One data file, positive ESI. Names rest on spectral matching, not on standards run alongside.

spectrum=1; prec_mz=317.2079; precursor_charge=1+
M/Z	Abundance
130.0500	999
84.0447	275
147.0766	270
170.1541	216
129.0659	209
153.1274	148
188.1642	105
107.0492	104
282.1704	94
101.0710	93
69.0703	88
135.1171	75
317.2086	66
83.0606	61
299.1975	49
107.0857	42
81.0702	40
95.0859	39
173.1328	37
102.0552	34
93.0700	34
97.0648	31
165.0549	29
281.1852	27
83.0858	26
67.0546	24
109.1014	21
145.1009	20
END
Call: Ion C15H29N2O5+, likely [M+H]+ of C15H28N2O5; structure open. Estimated probability 0.99. tR 3.4 min.
Assigned peaks: 69.0703 C5H9+; 83.0606 C4H7N2+; 84.0447 C4H6NO+; 101.0710 C4H9N2O+; 107.0492 C7H7O+; 107.0857 C8H11+; 129.0659 C5H9N2O2+; 130.0500 C5H8NO3+; 135.1171 C10H15+; 147.0766 C5H11N2O3+; 153.1274 C10H17O+; 170.1541 C10H20NO+; 188.1642 C10H22NO2+; 282.1704 C15H24NO4+ (H2O + NH3 lost); 299.1975 C15H27N2O4+ (H2O lost); 317.2086 C15H29N2O5+ (precursor)
Possible structures for C15H28N2O5 [M+H]+ (probability): 3-hydroxydecanoyl glutamine, CCCCCCCC(O)CC(=O)NC(CCC(N)=O)C(=O)O (in silico), p=12%; NC(=O)CCC(NC(=O)CCCCCCCCCO)C(=O)O (in silico), p=3%; none of these, p=85%

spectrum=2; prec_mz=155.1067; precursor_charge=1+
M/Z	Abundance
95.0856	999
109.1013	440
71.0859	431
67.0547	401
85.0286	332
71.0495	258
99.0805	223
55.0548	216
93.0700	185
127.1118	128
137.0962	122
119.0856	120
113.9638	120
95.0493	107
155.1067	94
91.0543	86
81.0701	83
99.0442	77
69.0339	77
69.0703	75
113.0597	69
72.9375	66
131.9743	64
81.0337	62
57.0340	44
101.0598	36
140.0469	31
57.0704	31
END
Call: Composition C9H15O2+; not identified further. Estimated probability 1.00. tR 3.5 min.
Assigned peaks: 55.0548 C4H7+; 57.0340 C3H5O+ (C6H10O lost); 67.0547 C5H7+ (C4H8O2 lost); 69.0339 C4H5O+ (C5H10O lost); 69.0703 C5H9+ (C4H6O2 lost); 71.0495 C4H7O+ (C5H8O lost); 71.0859 C5H11+ (C4H4O2 lost); 81.0337 C5H5O+ (C4H10O lost); 81.0701 C6H9+ (C3H6O2 lost); 85.0286 C4H5O2+ (C5H10 lost); 91.0543 C7H7+ (C2H8O2 lost); 93.0700 C7H9+ (C2H6O2 lost); 95.0493 C6H7O+ (C3H8O lost); 95.0856 C7H11+ (C2H4O2 lost); 99.0442 C5H7O2+ (C4H8 lost); 99.0805 C6H11O+ (C3H4O lost); 109.1013 C8H13+ (CH2O2 lost); 113.0597 C6H9O2+ (C3H6 lost); 119.0856 C9H11+ (2 H2O lost); 127.1118 C8H15O+ (CO lost); 137.0962 C9H13O+ (H2O lost); 155.1067 C9H15O2+ (precursor)

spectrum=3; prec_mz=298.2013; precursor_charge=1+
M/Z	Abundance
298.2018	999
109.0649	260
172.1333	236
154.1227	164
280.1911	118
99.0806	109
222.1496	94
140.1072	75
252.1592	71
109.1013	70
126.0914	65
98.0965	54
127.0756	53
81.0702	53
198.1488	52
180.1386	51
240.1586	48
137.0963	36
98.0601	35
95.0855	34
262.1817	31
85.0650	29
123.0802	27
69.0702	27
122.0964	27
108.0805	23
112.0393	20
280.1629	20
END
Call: Composition C16H28NO4+; not identified further. Estimated probability 1.00. tR 3.5 min.
Assigned peaks: 69.0702 C5H9+; 81.0702 C6H9+; 85.0650 C5H9O+; 95.0855 C7H11+; 98.0601 C5H8NO+; 98.0965 C6H12N+; 99.0806 C6H11O+; 108.0805 C7H10N+; 109.0649 C7H9O+; 109.1013 C8H13+; 112.0393 C5H6NO2+; 122.0964 C8H12N+; 123.0802 C8H11O+; 126.0914 C7H12NO+; 127.0756 C7H11O2+; 137.0963 C9H13O+; 140.1072 C8H14NO+; 154.1227 C9H16NO+; 172.1333 C9H18NO2+; 180.1386 C11H18NO+; 198.1488 C11H20NO2+; 222.1496 C13H20NO2+ (C3H8O2 lost); 240.1586 C13H22NO3+ (C3H6O lost); 252.1592 C14H22NO3+ (C2H6O lost); 280.1911 C16H26NO3+ (H2O lost); 298.2018 C16H28NO4+ (precursor)

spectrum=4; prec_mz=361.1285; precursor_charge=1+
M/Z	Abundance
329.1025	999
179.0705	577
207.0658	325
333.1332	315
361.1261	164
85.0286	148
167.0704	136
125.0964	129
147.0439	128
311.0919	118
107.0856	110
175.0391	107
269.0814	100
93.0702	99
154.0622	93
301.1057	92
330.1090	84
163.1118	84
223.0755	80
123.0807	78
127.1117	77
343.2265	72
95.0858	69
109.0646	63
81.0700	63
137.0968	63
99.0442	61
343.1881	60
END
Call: Ion C19H21O7+, likely [M+H]+ of C19H20O7; structure open. Estimated probability 0.74. tR 3.5 min.
Assigned peaks: 81.0700 C6H9+; 85.0286 C4H5O2+; 93.0702 C7H9+; 95.0858 C7H11+; 99.0442 C5H7O2+; 107.0856 C8H11+; 109.0646 C7H9O+; 123.0807 C8H11O+; 125.0964 C8H13O+; 127.1117 C8H15O+; 137.0968 C9H13O+; 147.0439 C9H7O2+; 163.1118 C11H15O+; 167.0704 C9H11O3+; 175.0391 C10H7O3+; 179.0705 C10H11O3+; 207.0658 C11H11O4+; 223.0755 C15H11O2+; 269.0814 C16H13O4+ (C3H8O3 lost); 311.0919 C18H15O5+ (CH6O2 lost); 329.1025 C18H17O6+ (CH4O lost); 333.1332 C18H21O6+ (CO lost); 361.1261 C19H21O7+ (precursor)

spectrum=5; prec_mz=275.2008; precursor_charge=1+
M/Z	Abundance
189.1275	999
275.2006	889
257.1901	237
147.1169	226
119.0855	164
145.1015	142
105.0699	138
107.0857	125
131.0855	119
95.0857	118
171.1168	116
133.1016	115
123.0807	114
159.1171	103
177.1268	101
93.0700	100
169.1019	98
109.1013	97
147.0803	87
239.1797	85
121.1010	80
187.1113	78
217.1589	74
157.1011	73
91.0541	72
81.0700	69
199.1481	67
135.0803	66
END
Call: Composition C18H27O2+; not identified further. Estimated probability 1.00. tR 3.5 min.
Assigned peaks: 81.0700 C6H9+; 91.0541 C7H7+; 93.0700 C7H9+; 95.0857 C7H11+; 105.0699 C8H9+; 107.0857 C8H11+; 109.1013 C8H13+; 119.0855 C9H11+; 121.1010 C9H13+; 123.0807 C8H11O+; 131.0855 C10H11+; 133.1016 C10H13+; 135.0803 C9H11O+; 145.1015 C11H13+; 147.0803 C10H11O+; 147.1169 C11H15+; 157.1011 C12H13+; 159.1171 C12H15+; 171.1168 C13H15+; 177.1268 C12H17O+ (C6H10O lost); 187.1113 C13H15O+ (C5H12O lost); 189.1275 C13H17O+ (C5H10O lost); 199.1481 C15H19+ (C3H8O2 lost); 217.1589 C15H21O+ (C3H6O lost); 239.1797 C18H23+ (2 H2O lost); 257.1901 C18H25O+ (H2O lost); 275.2006 C18H27O2+ (precursor)

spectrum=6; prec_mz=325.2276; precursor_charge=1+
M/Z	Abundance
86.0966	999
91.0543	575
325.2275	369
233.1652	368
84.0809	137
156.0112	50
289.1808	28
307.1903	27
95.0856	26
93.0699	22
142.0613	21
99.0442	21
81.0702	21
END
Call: [M]+ of Denatonium (C21H29N2O); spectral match. CC[N+](CC)(CC(=O)Nc1c(C)cccc1C)Cc1ccccc1. tR 3.6 min.
Assigned peaks: 84.0809 C5H10N+; 86.0966 C5H12N+; 91.0543 C7H7+ benzyl/tropylium; 233.1652 C14H21N2O+ (C7H8 lost); 325.2275 C21H29N2O+ (precursor)

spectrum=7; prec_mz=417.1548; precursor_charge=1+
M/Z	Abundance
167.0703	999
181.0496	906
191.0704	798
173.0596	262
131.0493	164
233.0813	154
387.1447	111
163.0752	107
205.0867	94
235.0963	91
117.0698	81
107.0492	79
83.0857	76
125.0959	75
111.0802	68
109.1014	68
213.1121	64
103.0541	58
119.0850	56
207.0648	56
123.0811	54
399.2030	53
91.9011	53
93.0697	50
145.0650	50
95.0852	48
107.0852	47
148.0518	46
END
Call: Composition C22H25O8+; not identified further. Class: Furanoid lignans. Estimated probability 0.97. tR 3.6 min.
Assigned peaks: 83.0857 C6H11+; 93.0697 C7H9+; 95.0852 C7H11+; 103.0541 C8H7+; 107.0492 C7H7O+; 107.0852 C8H11+; 109.1014 C8H13+; 111.0802 C7H11O+; 117.0698 C9H9+; 119.0850 C9H11+; 123.0811 C8H11O+; 125.0959 C8H13O+; 131.0493 C9H7O+; 145.0650 C10H9O+; 163.0752 C10H11O2+; 167.0703 C9H11O3+; 173.0596 C11H9O2+; 181.0496 C9H9O4+; 191.0704 C11H11O3+; 205.0867 C12H13O3+; 207.0648 C11H11O4+; 213.1121 C11H17O4+; 233.0813 C13H13O4+; 235.0963 C13H15O4+; 387.1447 C21H23O7+ (CH2O lost)

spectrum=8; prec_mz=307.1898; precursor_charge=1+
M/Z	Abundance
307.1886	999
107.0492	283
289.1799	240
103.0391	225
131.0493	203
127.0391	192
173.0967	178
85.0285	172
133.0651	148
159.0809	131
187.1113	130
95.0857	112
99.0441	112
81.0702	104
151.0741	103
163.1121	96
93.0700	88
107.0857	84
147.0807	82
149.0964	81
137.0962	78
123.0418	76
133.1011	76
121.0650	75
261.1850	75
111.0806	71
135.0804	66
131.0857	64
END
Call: Formula only (level 4): ion C18H27O4+; adduct uncertain. tR 3.6 min.
Assigned peaks: 81.0702 C6H9+; 85.0285 C4H5O2+; 93.0700 C7H9+; 95.0857 C7H11+; 99.0441 C5H7O2+; 103.0391 C4H7O3+; 107.0492 C7H7O+; 107.0857 C8H11+; 111.0806 C7H11O+; 121.0650 C8H9O+; 127.0391 C6H7O3+; 131.0493 C9H7O+; 131.0857 C10H11+; 133.0651 C9H9O+; 133.1011 C10H13+; 135.0804 C9H11O+; 137.0962 C9H13O+; 147.0807 C10H11O+; 149.0964 C10H13O+; 159.0809 C11H11O+; 163.1121 C11H15O+; 173.0967 C12H13O+; 187.1113 C13H15O+; 261.1850 C17H25O2+ (CH2O2 lost); 289.1799 C18H25O3+ (H2O lost); 307.1886 C18H27O4+ (precursor)

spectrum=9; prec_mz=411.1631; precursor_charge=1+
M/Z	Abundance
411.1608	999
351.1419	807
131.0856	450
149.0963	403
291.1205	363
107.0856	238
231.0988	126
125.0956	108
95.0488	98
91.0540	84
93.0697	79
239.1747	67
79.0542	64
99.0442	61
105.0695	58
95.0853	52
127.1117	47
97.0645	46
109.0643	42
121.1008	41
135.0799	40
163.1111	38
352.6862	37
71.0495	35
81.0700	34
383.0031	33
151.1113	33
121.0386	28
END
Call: Ion C18H28NaO9+, likely [M+Na]+ of C18H28O9; structure open. Estimated probability 0.94. tR 3.6 min.
Assigned peaks: 71.0495 C4H7O+; 79.0542 C6H7+; 81.0700 C6H9+; 91.0540 C7H7+; 93.0697 C7H9+; 95.0488 C6H7O+; 95.0853 C7H11+; 97.0645 C6H9O+; 99.0442 C5H7O2+; 105.0695 C8H9+; 107.0856 C8H11+; 109.0643 C7H9O+; 121.1008 C9H13+; 125.0956 C8H13O+; 127.1117 C8H15O+; 131.0856 C10H11+; 135.0799 C9H11O+; 149.0963 C10H13O+; 151.1113 C10H15O+; 163.1111 C11H15O+; 231.0988 C12H16NaO3+; 291.1205 C14H20NaO5+; 351.1419 C16H24NaO7+ (C2H4O2 lost); 411.1608 C18H28NaO9+ (precursor)

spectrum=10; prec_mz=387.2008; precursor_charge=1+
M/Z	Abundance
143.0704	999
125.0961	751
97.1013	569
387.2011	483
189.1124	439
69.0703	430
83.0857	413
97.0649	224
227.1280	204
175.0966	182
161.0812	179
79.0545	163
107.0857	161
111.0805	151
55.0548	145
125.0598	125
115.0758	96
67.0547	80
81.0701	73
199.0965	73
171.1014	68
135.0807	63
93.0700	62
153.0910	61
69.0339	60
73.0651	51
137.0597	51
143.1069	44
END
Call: Composition C19H31O8+; not identified further. Estimated probability 0.96. tR 3.6 min.
Assigned peaks: 55.0548 C4H7+; 67.0547 C5H7+; 69.0339 C4H5O+; 69.0703 C5H9+; 73.0651 C4H9O+; 79.0545 C6H7+; 81.0701 C6H9+; 83.0857 C6H11+; 93.0700 C7H9+; 97.0649 C6H9O+; 97.1013 C7H13+; 107.0857 C8H11+; 111.0805 C7H11O+; 115.0758 C6H11O2+; 125.0598 C7H9O2+; 125.0961 C8H13O+; 135.0807 C9H11O+; 137.0597 C8H9O2+; 143.0704 C7H11O3+; 143.1069 C8H15O2+; 153.0910 C9H13O2+; 161.0812 C7H13O4+; 171.1014 C9H15O3+; 175.0966 C8H15O4+; 189.1124 C9H17O4+; 199.0965 C10H15O4+; 227.1280 C12H19O4+; 387.2011 C19H31O8+ (precursor)

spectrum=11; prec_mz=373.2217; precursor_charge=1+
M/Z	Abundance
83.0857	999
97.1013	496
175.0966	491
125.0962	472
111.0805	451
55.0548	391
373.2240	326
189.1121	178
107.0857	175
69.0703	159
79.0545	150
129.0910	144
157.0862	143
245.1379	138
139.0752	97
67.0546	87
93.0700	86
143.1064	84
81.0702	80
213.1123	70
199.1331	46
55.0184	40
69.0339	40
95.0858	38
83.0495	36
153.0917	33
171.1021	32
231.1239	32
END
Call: Tentative composition C19H33O7+. Estimated probability 0.88. tR 3.6 min.
Assigned peaks: 55.0548 C4H7+; 67.0546 C5H7+; 69.0703 C5H9+; 79.0545 C6H7+; 81.0702 C6H9+; 83.0857 C6H11+; 93.0700 C7H9+; 97.1013 C7H13+; 107.0857 C8H11+; 111.0805 C7H11O+; 125.0962 C8H13O+; 129.0910 C7H13O2+; 139.0752 C8H11O2+; 143.1064 C8H15O2+; 157.0862 C8H13O3+; 175.0966 C8H15O4+; 189.1121 C9H17O4+; 199.1331 C11H19O3+; 213.1123 C11H17O4+; 245.1379 C12H21O5+; 373.2240 C19H33O7+ (precursor)

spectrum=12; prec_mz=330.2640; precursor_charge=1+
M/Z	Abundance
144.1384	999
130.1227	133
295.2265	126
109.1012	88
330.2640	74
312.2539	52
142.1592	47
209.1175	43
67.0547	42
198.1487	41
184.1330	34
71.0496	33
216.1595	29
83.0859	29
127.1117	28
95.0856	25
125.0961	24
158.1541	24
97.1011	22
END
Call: Tentative composition C18H36NO4+. Estimated probability 0.88. tR 3.6 min.
Assigned peaks: 67.0547 C5H7+; 109.1012 C8H13+; 130.1227 C7H16NO+; 142.1592 C9H20N+; 144.1384 C8H18NO+; 198.1487 C11H20NO2+; 295.2265 C18H31O3+ (H2O + NH3 lost); 312.2539 C18H34NO3+ (H2O lost); 330.2640 C18H36NO4+ (precursor)

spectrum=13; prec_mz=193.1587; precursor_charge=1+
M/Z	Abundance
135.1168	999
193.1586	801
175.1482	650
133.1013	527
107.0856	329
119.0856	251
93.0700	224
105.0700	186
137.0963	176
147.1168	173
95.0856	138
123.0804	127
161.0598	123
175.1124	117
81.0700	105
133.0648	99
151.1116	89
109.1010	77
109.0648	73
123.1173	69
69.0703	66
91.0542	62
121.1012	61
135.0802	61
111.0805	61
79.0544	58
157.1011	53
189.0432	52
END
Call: Ion C13H21O+, likely [M+H]+ of C13H20O; structure open. Estimated probability 0.78. tR 3.6 min.
Assigned peaks: 69.0703 C5H9+; 79.0544 C6H7+; 81.0700 C6H9+; 91.0542 C7H7+; 93.0700 C7H9+; 95.0856 C7H11+ (C6H10O lost); 105.0700 C8H9+ (C5H12O lost); 107.0856 C8H11+ (C5H10O lost); 109.0648 C7H9O+ (C6H12 lost); 109.1010 C8H13+ (C5H8O lost); 111.0805 C7H11O+ (C6H10 lost); 119.0856 C9H11+ (C4H10O lost); 121.1012 C9H13+ (C4H8O lost); 123.0804 C8H11O+ (C5H10 lost); 123.1173 C9H15+ (C4H6O lost); 133.1013 C10H13+ (C3H8O lost); 135.0802 C9H11O+ (C4H10 lost); 135.1168 C10H15+ (C3H6O lost); 137.0963 C9H13O+ (C4H8 lost); 147.1168 C11H15+ (C2H6O lost); 151.1116 C10H15O+ (C3H6 lost); 175.1482 C13H19+ (H2O lost); 193.1586 C13H21O+ (precursor)
Possible structures for C13H20O [M+H]+ (probability): Ionone, CC(=O)C=CC1C(C)=CCCC1(C)C, p=10%; 1-(3-methyl-6-prop-1-en-2-ylcyclohex-2-en-1-yl)propan-2-one, C=C(C)C1CCC(C)=CC1CC(C)=O, p=5%; pseudoionone, CC(=O)C=CC=C(C)CCC=C(C)C, p=4%; none of these, p=81%

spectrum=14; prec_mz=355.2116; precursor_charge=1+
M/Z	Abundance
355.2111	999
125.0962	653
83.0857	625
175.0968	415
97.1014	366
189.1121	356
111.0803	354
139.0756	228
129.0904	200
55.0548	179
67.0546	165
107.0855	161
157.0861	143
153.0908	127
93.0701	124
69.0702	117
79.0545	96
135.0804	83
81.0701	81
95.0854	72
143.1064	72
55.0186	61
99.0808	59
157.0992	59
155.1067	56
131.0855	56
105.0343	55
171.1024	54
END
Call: Tentative composition C19H31O6+. Estimated probability 0.88. tR 3.6 min.
Assigned peaks: 55.0186 C3H3O+; 55.0548 C4H7+; 67.0546 C5H7+; 69.0702 C5H9+; 79.0545 C6H7+; 81.0701 C6H9+; 83.0857 C6H11+; 93.0701 C7H9+; 95.0854 C7H11+; 97.1014 C7H13+; 99.0808 C6H11O+; 105.0343 C7H5O+; 107.0855 C8H11+; 111.0803 C7H11O+; 125.0962 C8H13O+; 129.0904 C7H13O2+; 131.0855 C10H11+; 135.0804 C9H11O+; 139.0756 C8H11O2+; 143.1064 C8H15O2+; 153.0908 C9H13O2+; 155.1067 C9H15O2+; 157.0861 C8H13O3+; 171.1024 C9H15O3+; 175.0968 C8H15O4+; 189.1121 C9H17O4+; 355.2111 C19H31O6+ (precursor)

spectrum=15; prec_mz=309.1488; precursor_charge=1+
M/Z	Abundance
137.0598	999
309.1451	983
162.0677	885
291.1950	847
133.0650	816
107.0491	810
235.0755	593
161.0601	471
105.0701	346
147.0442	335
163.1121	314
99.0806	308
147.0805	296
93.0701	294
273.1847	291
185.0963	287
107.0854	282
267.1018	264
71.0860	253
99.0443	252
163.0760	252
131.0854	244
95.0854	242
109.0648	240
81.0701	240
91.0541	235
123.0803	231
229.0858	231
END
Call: Composition C20H21O3+; not identified further. Estimated probability 0.97. tR 3.7 min.
Assigned peaks: 71.0860 C5H11+; 81.0701 C6H9+; 91.0541 C7H7+; 93.0701 C7H9+; 95.0854 C7H11+; 99.0443 C5H7O2+; 99.0806 C6H11O+; 105.0701 C8H9+; 107.0491 C7H7O+; 107.0854 C8H11+; 109.0648 C7H9O+; 123.0803 C8H11O+; 131.0854 C10H11+; 133.0650 C9H9O+; 137.0598 C8H9O2+; 147.0442 C9H7O2+; 147.0805 C10H11O+; 161.0601 C10H9O2+; 162.0677 C10H10O2+•; 163.0760 C10H11O2+; 163.1121 C11H15O+; 185.0963 C13H13O+; 229.0858 C14H13O3+ (C6H8 lost); 235.0755 C16H11O2+ (C4H10O lost); 267.1018 C17H15O3+ (C3H6 lost); 309.1451 C20H21O3+ (precursor)

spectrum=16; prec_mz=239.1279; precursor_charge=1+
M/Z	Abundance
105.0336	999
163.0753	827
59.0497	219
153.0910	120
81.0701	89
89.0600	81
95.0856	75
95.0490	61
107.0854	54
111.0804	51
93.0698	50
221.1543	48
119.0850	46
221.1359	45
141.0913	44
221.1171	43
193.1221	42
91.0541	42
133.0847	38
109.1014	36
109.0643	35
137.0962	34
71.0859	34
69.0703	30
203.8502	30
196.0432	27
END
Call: Ion C13H19O4+, likely [M+H]+ of C13H18O4; structure open. Estimated probability 0.97. tR 3.7 min.
Assigned peaks: 59.0497 C3H7O+; 81.0701 C6H9+; 89.0600 C4H9O2+; 91.0541 C7H7+; 93.0698 C7H9+; 95.0490 C6H7O+; 95.0856 C7H11+; 105.0336 C7H5O+; 107.0854 C8H11+; 111.0804 C7H11O+; 119.0850 C9H11+; 141.0913 C8H13O2+ (C5H6O2 lost); 153.0910 C9H13O2+ (C4H6O2 lost); 163.0753 C10H11O2+ (C3H8O2 lost); 193.1221 C12H17O2+ (CH2O2 lost); 221.1171 C13H17O3+ (H2O lost)
Possible structures for C13H18O4 [M+H]+ (probability): 1-(2-hydroxypropoxy)propan-2-yl benzoate, CC(O)COCC(C)OC(=O)c1ccccc1, p=10%; none of these, p=90%

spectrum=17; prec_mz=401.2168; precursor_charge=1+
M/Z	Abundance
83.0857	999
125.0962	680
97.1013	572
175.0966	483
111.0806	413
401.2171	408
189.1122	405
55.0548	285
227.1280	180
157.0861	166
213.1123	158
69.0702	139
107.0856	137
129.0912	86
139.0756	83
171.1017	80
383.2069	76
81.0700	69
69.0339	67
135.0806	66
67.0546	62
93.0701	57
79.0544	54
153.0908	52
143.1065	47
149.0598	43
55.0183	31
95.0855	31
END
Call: Tentative composition C20H33O8+. Estimated probability 0.70. tR 3.8 min.
Assigned peaks: 55.0548 C4H7+; 67.0546 C5H7+; 69.0339 C4H5O+; 69.0702 C5H9+; 79.0544 C6H7+; 81.0700 C6H9+; 83.0857 C6H11+; 93.0701 C7H9+; 97.1013 C7H13+; 107.0856 C8H11+; 111.0806 C7H11O+; 125.0962 C8H13O+; 129.0912 C7H13O2+; 135.0806 C9H11O+; 139.0756 C8H11O2+; 143.1065 C8H15O2+; 149.0598 C9H9O2+; 153.0908 C9H13O2+; 157.0861 C8H13O3+; 171.1017 C9H15O3+; 175.0966 C8H15O4+; 189.1122 C9H17O4+; 213.1123 C11H17O4+; 227.1280 C12H19O4+; 383.2069 C20H31O7+ (H2O lost); 401.2171 C20H33O8+ (precursor)

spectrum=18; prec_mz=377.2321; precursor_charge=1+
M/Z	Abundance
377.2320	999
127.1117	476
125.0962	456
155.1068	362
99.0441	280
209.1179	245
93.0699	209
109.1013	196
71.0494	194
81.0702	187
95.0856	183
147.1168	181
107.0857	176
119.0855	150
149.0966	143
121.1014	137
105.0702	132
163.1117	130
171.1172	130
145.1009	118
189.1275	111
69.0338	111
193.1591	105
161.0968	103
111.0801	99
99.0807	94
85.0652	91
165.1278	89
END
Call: Tentative composition C22H33O5+. Estimated probability 0.84. tR 3.8 min.
Assigned peaks: 69.0338 C4H5O+; 71.0494 C4H7O+; 81.0702 C6H9+; 85.0652 C5H9O+; 93.0699 C7H9+; 95.0856 C7H11+; 99.0441 C5H7O2+; 99.0807 C6H11O+; 105.0702 C8H9+; 107.0857 C8H11+; 109.1013 C8H13+; 111.0801 C7H11O+; 119.0855 C9H11+; 121.1014 C9H13+; 125.0962 C8H13O+; 127.1117 C8H15O+; 145.1009 C11H13+; 147.1168 C11H15+; 149.0966 C10H13O+; 155.1068 C9H15O2+; 161.0968 C11H13O+; 163.1117 C11H15O+; 165.1278 C11H17O+; 171.1172 C13H15+; 189.1275 C13H17O+; 193.1591 C13H21O+; 209.1179 C12H17O3+; 377.2320 C22H33O5+ (precursor)

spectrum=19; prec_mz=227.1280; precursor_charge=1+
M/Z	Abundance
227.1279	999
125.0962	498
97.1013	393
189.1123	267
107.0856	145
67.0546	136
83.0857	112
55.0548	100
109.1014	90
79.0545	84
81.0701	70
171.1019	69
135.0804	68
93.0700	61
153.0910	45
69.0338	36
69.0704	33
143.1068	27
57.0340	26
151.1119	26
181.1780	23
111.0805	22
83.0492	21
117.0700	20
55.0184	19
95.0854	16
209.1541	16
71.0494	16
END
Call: Composition C12H19O4+; not identified further. May be an in-source fragment. Estimated probability 1.00. tR 3.8 min.
Assigned peaks: 55.0548 C4H7+; 57.0340 C3H5O+; 67.0546 C5H7+; 69.0338 C4H5O+; 69.0704 C5H9+; 79.0545 C6H7+; 81.0701 C6H9+; 83.0492 C5H7O+; 83.0857 C6H11+; 93.0700 C7H9+; 97.1013 C7H13+; 107.0856 C8H11+; 109.1014 C8H13+; 111.0805 C7H11O+; 125.0962 C8H13O+; 135.0804 C9H11O+ (C3H8O3 lost); 143.1068 C8H15O2+ (C4H4O2 lost); 151.1119 C10H15O+ (C2H4O3 lost); 153.0910 C9H13O2+ (C3H6O2 lost); 171.1019 C9H15O3+ (C3H4O lost); 189.1123 C9H17O4+ (C3H2 lost); 227.1279 C12H19O4+ (precursor)

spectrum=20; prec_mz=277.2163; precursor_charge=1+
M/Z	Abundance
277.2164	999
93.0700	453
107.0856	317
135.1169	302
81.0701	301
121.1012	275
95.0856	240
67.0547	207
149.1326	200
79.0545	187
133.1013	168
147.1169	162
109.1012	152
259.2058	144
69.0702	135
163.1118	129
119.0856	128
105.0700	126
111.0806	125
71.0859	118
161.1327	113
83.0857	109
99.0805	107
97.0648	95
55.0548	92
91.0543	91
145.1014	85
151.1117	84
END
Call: Composition C18H29O2+; not identified further. Estimated probability 1.00. tR 3.8 min.
Assigned peaks: 55.0548 C4H7+; 67.0547 C5H7+; 69.0702 C5H9+; 71.0859 C5H11+; 79.0545 C6H7+; 81.0701 C6H9+; 83.0857 C6H11+; 91.0543 C7H7+; 93.0700 C7H9+; 95.0856 C7H11+; 97.0648 C6H9O+; 99.0805 C6H11O+; 105.0700 C8H9+; 107.0856 C8H11+; 109.1012 C8H13+; 111.0806 C7H11O+; 119.0856 C9H11+; 121.1012 C9H13+; 133.1013 C10H13+; 135.1169 C10H15+; 145.1014 C11H13+; 147.1169 C11H15+; 149.1326 C11H17+; 151.1117 C10H15O+; 161.1327 C12H17+; 163.1118 C11H15O+; 259.2058 C18H27O+ (H2O lost); 277.2164 C18H29O2+ (precursor)

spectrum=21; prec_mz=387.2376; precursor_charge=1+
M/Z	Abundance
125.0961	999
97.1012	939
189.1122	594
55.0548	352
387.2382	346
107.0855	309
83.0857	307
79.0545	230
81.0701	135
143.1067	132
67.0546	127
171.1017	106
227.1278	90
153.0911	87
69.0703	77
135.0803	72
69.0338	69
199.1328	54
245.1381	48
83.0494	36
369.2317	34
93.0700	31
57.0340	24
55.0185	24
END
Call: Composition C20H35O7+; not identified further. Estimated probability 1.00. tR 3.8 min.
Assigned peaks: 55.0548 C4H7+; 67.0546 C5H7+; 69.0338 C4H5O+; 69.0703 C5H9+; 79.0545 C6H7+; 81.0701 C6H9+; 83.0857 C6H11+; 97.1012 C7H13+; 107.0855 C8H11+; 125.0961 C8H13O+; 135.0803 C9H11O+; 143.1067 C8H15O2+; 153.0911 C9H13O2+; 171.1017 C9H15O3+; 189.1122 C9H17O4+; 199.1328 C11H19O3+; 227.1278 C12H19O4+; 245.1381 C12H21O5+; 387.2382 C20H35O7+ (precursor)

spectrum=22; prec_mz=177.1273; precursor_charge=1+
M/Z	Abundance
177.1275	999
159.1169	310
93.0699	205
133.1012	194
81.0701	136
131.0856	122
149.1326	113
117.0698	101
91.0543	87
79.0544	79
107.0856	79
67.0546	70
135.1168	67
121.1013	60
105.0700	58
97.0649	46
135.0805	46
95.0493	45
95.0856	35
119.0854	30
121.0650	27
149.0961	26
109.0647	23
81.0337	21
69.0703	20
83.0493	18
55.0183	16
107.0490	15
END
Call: Composition C12H17O+; not identified further. Estimated probability 1.00. tR 3.8 min.
Assigned peaks: 55.0183 C3H3O+; 67.0546 C5H7+; 69.0703 C5H9+; 79.0544 C6H7+ (C6H10O lost); 81.0337 C5H5O+ (C7H12 lost); 81.0701 C6H9+ (C6H8O lost); 83.0493 C5H7O+ (C7H10 lost); 91.0543 C7H7+ (C5H10O lost); 93.0699 C7H9+ (C5H8O lost); 95.0493 C6H7O+ (C6H10 lost); 95.0856 C7H11+ (C5H6O lost); 97.0649 C6H9O+ (C6H8 lost); 105.0700 C8H9+ (C4H8O lost); 107.0490 C7H7O+ (C5H10 lost); 107.0856 C8H11+ (C4H6O lost); 109.0647 C7H9O+ (C5H8 lost); 117.0698 C9H9+ (C3H8O lost); 119.0854 C9H11+ (C3H6O lost); 121.0650 C8H9O+ (C4H8 lost); 121.1013 C9H13+ (C3H4O lost); 131.0856 C10H11+ (C2H6O lost); 133.1012 C10H13+ (C2H4O lost); 135.0805 C9H11O+ (C3H6 lost); 135.1168 C10H15+ (C2H2O lost); 149.0961 C10H13O+ (C2H4 lost); 149.1326 C11H17+ (CO lost); 159.1169 C12H15+ (H2O lost); 177.1275 C12H17O+ (precursor)

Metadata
Organism: Homo sapiens
Mass spectrometer: Q Exactive
Preparation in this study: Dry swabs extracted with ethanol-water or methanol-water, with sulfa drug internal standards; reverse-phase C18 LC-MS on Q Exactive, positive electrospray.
This injection: material: skin swab; clinical group: Staphylococcus aureus device infection; method: C18 reverse phase, positive ESI, Q Exactive; extract: ethanol-water (1:1); time: day 20; treatment: bacteriophage therapy with antibiotics
Dataset: Bacteriophage
Tags: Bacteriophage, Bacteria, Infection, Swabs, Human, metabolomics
